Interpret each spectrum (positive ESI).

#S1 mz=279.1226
BIG PEAKS (> 20 %): 149.0959 [C10H13O+],159.1167 [C12H15+],187.1115 [C13H15O+ loss of C2H4O4],205.1221 [C13H17O2+ loss of C2H2O3],233.1170 [C14H17O3+ loss of CH2O2],279.1224 [C15H19O5+ (precursor)] | MID-SIZE PEAKS (5–20 %): 97.0283,131.0854 [C10H11+],137.0959,169.1010 [C13H13+],215.1065 [C14H15O2+ loss of CH2O2 + H2O],261.1119 [C15H17O4+ loss of H2O] | SMALL PEAKS (≤ 5 %): 143.0337,145.0645
Call: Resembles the [M+H]+ spectrum of 8,9-epoxy-14-oxo-germacra-1,10E,4,5Z,7,11-trienolide (C=C1C(=O)OC2C=C(C)CCC=C(C=O)C3OC3C12, m/z 261.1121); the precursor differs by +H2O. 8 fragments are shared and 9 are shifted. Ion formula C15H19O5+. The formula is firmer than the structure. It comes off at 3.6 min.

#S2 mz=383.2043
BIG PEAKS (> 20 %): 99.0440 [C5H7O2+],383.2055 [C20H31O7+ (precursor)] | MID-SIZE PEAKS (5–20 %): 81.0700 [C6H9+],83.0492 [C5H7O+],83.0857 [C6H11+],93.0699 [C7H9+],95.0491 [C6H7O+],95.0854 [C7H11+],97.0646 [C6H9O+],105.0698 [C8H9+],107.0854 [C8H11+],109.0648 [C7H9O+],109.1011 [C8H13+],111.0803 [C7H11O+],119.0857 [C9H11+],121.1010 [C9H13+],123.0803 [C8H11O+],125.0961,137.0597 [C8H9O2+],149.0960 [C10H13O+],165.0910 [C10H13O2+],223.1308,323.1793 | SMALL PEAKS (≤ 5 %): 125.0597 [C7H9O2+],133.1011 [C10H13+],135.0801 [C9H11O+],155.1066 [C9H15O2+]
Call: The ion is C20H31O7+. This ion alone may not settle the call. Estimated probability 0.92. It comes off at 3.8 min.

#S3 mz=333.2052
BIG PEAKS (> 20 %): 93.0698 [C7H9+],107.0854 [C8H11+],333.2041 [C20H29O4+ (precursor)] | MID-SIZE PEAKS (5–20 %): 81.0700 [C6H9+],85.0649,95.0490 [C6H7O+],95.0854 [C7H11+],97.0648 [C6H9O+],99.0438 [C5H7O2+],105.0698 [C8H9+],109.0648 [C7H9O+],109.1012 [C8H13+],111.0803 [C7H11O+],119.0856 [C9H11+],121.0645 [C8H9O+],121.1010 [C9H13+],123.0802 [C8H11O+],125.0959,131.0854 [C10H11+],133.1013 [C10H13+],135.0805 [C9H11O+],145.1009 [C11H13+],147.0804 [C10H11O+],147.1169 [C11H15+],149.0958 [C10H13O+],159.1163 [C12H15+],161.0957 [C11H13O+],163.1119 [C11H15O+],167.1062 [C10H15O2+],171.1166 [C13H15+],173.1323 [C13H17+],175.1114 [C12H15O+],187.1113 [C13H15O+],195.0997,205.1219 [C13H17O2+],315.1954 [C20H27O3+ loss of H2O]
Call: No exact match. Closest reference: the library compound, CC(C(=O)O)C1CCC2(C)C3C(=O)C=C4C(CCC(=O)C4(C)C)C3(C)CCC12C ([M+H]+ 401.2686), shifted by -68.0626 (-C5H8). 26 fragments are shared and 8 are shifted. So [M+H]+ of C20H28O4. The formula is firmer than the structure. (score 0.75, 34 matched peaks). It comes off at 4.7 min.

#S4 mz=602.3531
BIG PEAKS (> 20 %): 107.0855 [C8H11+],125.0961,170.1175 [C9H16NO2+],189.1120 [C9H17O4+],227.1277 [C12H19O4+],414.2482 [C21H36NO7+] | MID-SIZE PEAKS (5–20 %): 79.0544 [C6H7+],83.0857 [C6H11+],97.1012 [C7H13+],99.0440 [C5H7O2+],101.0962 [C6H13O+],124.1120 [C8H14N+],129.0546 [C6H9O3+],135.0804 [C9H11O+],142.1225 [C8H16NO+],147.0646 [C6H11O4+],152.1065 [C9H14NO+],153.0910 [C9H13O2+],162.1127 [C7H16NO3+],171.1020 [C9H15O3+],188.1275 [C9H18NO3+],245.1383 [C12H21O5+],295.2018,396.2377 [C21H34NO6+],397.2225 [C21H33O7+],415.2318 [C21H35O8+],566.3339 [C30H48NO9+ loss of 2 H2O] | SMALL PEAKS (≤ 5 %): 81.0699 [C6H9+],93.0699 [C7H9+],111.0442 [C6H7O2+],137.1324 [C10H17+]
Call: Tentative composition C30H52NO11+. Estimated probability 0.67. It comes off at 4.9 min.

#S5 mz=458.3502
BIG PEAKS (> 20 %): 85.1012 [C6H13+],89.0597,93.0698 [C7H9+],121.0647 [C8H9O+],133.0858,149.0960 [C10H13O+],165.0907 [C10H13O2+],247.2053 [C17H27O+],315.1800 [C16H27O6+],441.3215 [C25H45O6+ loss of NH3] | MID-SIZE PEAKS (5–20 %): 81.0701 [C6H9+],87.0441 [C4H7O2+],91.0543 [C7H7+],95.0490 [C6H7O+],95.0855 [C7H11+],101.0597 [C5H9O2+],107.0853 [C8H11+],109.0648 [C7H9O+],109.1010 [C8H13+],119.0853 [C9H11+],121.1012 [C9H13+],125.0960,135.0800 [C9H11O+],147.0804 [C10H11O+],147.1169 [C11H15+],163.1115 [C11H15O+],177.1120,209.1170 [C12H17O3+],274.1893,291.1955,291.2320,292.1985 | SMALL PEAKS (≤ 5 %): 83.0857 [C6H11+],105.0696 [C8H9+],123.0797 [C8H11O+],135.1171 [C10H15+]
Call: C25H48NO6+; most likely C25H44O6 as [M+NH4]+. No structure assigned. Estimated probability 0.95. It comes off at 6.5 min.
Candidates for C25H44O6 [M+NH4]+, with the chance of each: CCCCCCC(C)(C)c1ccc(OCCOCCOCCOCCOCCO)cc1 0.15 | CCCCCCCCCc1ccc(OCCOCCOCCOCCOCCO)cc1 0.12 | none of these 0.73

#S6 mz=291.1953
BIG PEAKS (> 20 %): 95.0855 [C7H11+],107.0490 [C7H7O+],109.0646 [C7H9O+],149.0960 [C10H13O+],291.1952 [C18H27O3+ (precursor)] | MID-SIZE PEAKS (5–20 %): 79.0543 [C6H7+],81.0700 [C6H9+],91.0541 [C7H7+],93.0697 [C7H9+],95.0492 [C6H7O+],97.0646 [C6H9O+],105.0697 [C8H9+],107.0853 [C8H11+],109.1010 [C8H13+],111.0801 [C7H11O+],117.0697 [C9H9+],119.0853 [C9H11+],121.0648 [C8H9O+],121.1008 [C9H13+],123.0804 [C8H11O+],129.0697 [C10H9+],131.0852 [C10H11+],133.1009 [C10H13+],135.0801 [C9H11O+],137.0957 [C9H13O+],143.0852 [C11H11+],145.1006 [C11H13+],151.1116 [C10H15O+],153.0905 [C9H13O2+],157.1011 [C12H13+],159.1166 [C12H15+],161.0964 [C11H13O+],163.1116 [C11H15O+],171.1165 [C13H15+],175.1115 [C12H15O+],273.1854 [C18H25O2+ loss of H2O]
Call: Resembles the [M+H]+ spectrum of FA 18:4;O (m/z 293.2111); the precursor differs by -H2. (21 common, 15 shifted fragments) Likely C18H26O3, observed as [M+H]+. The link is tentative. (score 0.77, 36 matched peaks). It comes off at 6.6 min.

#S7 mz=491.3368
BIG PEAKS (> 20 %): 81.0699 [C6H9+],95.0854 [C7H11+],491.3340 [C29H47O6+ (precursor)] | MID-SIZE PEAKS (5–20 %): 93.0699 [C7H9+],105.0698 [C8H9+],107.0854 [C8H11+],109.0647 [C7H9O+],109.1012 [C8H13+],119.0853 [C9H11+],121.1009 [C9H13+],123.1165 [C9H15+],125.0960,127.1117 [C8H15O+],133.1014 [C10H13+],135.0800 [C9H11O+],135.1168 [C10H15+],145.1013 [C11H13+],147.1168 [C11H15+],149.0961 [C10H13O+],149.1319 [C11H17+],161.1323 [C12H17+],163.1118 [C11H15O+],187.1480 [C14H19+],261.2211 [C18H29O+],279.2315 [C18H31O2+],343.1934 | SMALL PEAKS (≤ 5 %): 79.0543 [C6H7+],95.0494 [C6H7O+],97.0645 [C6H9O+],125.0594 [C7H9O2+],131.0856 [C10H11+],137.1323 [C10H17+],155.1059 [C9H15O2+],159.1172 [C12H15+],171.1169 [C13H15+],455.3542
Call: Level 4: C29H47O6+. It comes off at 6.9 min.

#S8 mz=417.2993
BIG PEAKS (> 20 %): 149.0233 [C8H5O3+] | MID-SIZE PEAKS (5–20 %): 83.0856 [C6H11+],85.1012 [C6H13+],417.3005 [C26H41O4+ (precursor)]
Call: Tentative composition C26H41O4+. Estimated probability 0.78. It comes off at 7.4 min.

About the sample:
Source given for the study: Homo sapiens
MS platform: Q Exactive
This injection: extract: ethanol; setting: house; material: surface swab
Study: Homechem LCMS data
